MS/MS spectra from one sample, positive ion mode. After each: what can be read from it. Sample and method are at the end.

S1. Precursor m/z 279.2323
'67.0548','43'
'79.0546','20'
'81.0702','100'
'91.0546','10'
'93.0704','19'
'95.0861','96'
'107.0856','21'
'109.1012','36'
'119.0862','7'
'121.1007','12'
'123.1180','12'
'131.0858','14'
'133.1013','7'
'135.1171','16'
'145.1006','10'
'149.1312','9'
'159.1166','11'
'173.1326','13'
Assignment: Ion formula C18H31O2+; adduct and structure open. Eluted at 6.6 min.
Peak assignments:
145.1006 = C11H13+
135.1171 = C10H15+
133.1013 = C10H13+
131.0858 = C10H11+
123.1180 = C9H15+
121.1007 = C9H13+
119.0862 = C9H11+
109.1012 = C8H13+
107.0856 = C8H11+
95.0861 = C7H11+
93.0704 = C7H9+
91.0546 = C7H7+
81.0702 = C6H9+
79.0546 = C6H7+
67.0548 = C5H7+

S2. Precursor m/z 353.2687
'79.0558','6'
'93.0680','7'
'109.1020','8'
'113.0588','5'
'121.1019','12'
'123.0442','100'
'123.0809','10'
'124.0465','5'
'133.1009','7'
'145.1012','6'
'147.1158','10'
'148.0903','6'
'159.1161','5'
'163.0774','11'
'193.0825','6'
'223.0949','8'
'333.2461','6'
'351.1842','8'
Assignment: Ion formula C21H37O4+; adduct and structure open. This ion alone may not settle the call. Eluted at 6.6 min.
Peak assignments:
145.1012 = C11H13+
133.1009 = C10H13+
123.0809 = C8H11O+
123.0442 = C7H7O2+
121.1019 = C9H13+
109.1020 = C8H13+

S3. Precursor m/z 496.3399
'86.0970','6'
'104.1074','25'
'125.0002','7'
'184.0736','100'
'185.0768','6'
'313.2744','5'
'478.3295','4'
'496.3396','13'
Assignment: [M+H]+ of LPC 16:0, C24H50NO7P (rule-based lipid annotation). The spectrum gives chain length, not branching or attachment site. Eluted at 6.6 min.
Peak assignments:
496.3396 = precursor
478.3295 = C24H49NO6P+
313.2744 = C19H37O3+
184.0736 = C5H15NO4P+
125.0002 = C2H6O4P+
104.1074 = C5H14NO+
86.0970 = C5H12N+

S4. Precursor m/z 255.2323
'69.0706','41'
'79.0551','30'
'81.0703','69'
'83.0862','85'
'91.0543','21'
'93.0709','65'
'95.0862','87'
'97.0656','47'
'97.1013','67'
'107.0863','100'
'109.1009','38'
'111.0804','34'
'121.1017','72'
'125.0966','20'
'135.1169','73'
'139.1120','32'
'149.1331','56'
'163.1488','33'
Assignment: Ion formula C16H31O2+; adduct and structure open. Eluted at 6.6 min.
Peak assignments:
139.1120 = C9H15O+
135.1169 = C10H15+
125.0966 = C8H13O+
121.1017 = C9H13+
111.0804 = C7H11O+
109.1009 = C8H13+
107.0863 = C8H11+
97.1013 = C7H13+
97.0656 = C6H9O+
95.0862 = C7H11+
93.0709 = C7H9+
91.0543 = C7H7+
83.0862 = C6H11+
81.0703 = C6H9+
79.0551 = C6H7+
69.0706 = C5H9+

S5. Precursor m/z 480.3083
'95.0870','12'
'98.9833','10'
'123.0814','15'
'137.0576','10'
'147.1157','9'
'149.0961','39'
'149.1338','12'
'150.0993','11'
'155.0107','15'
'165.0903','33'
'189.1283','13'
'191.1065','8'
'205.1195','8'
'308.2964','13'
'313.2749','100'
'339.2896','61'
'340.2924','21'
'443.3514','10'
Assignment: Level 3: LPE 18:1 | C23H46NO7P | [M+H]+. The chain is known only by its carbons and double bonds. Eluted at 6.7 min.
Peak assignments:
339.2896 = C21H39O3+
313.2749 = C19H37O3+
308.2964 = C20H38NO+
191.1065 = C12H15O2+
189.1283 = C13H17O+
155.0107 = C3H8O5P+
149.1338 = C11H17+
149.0961 = C10H13O+
123.0814 = C8H11O+

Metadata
Species: Mus musculus
Instrument: maXis
Preparation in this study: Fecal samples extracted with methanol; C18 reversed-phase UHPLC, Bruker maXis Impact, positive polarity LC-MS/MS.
Material: feces
Extract: methanol
Method: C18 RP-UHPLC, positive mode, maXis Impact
Study: SEED Mouse Fecal
Tags: mouse, fecal, SEED
Accession: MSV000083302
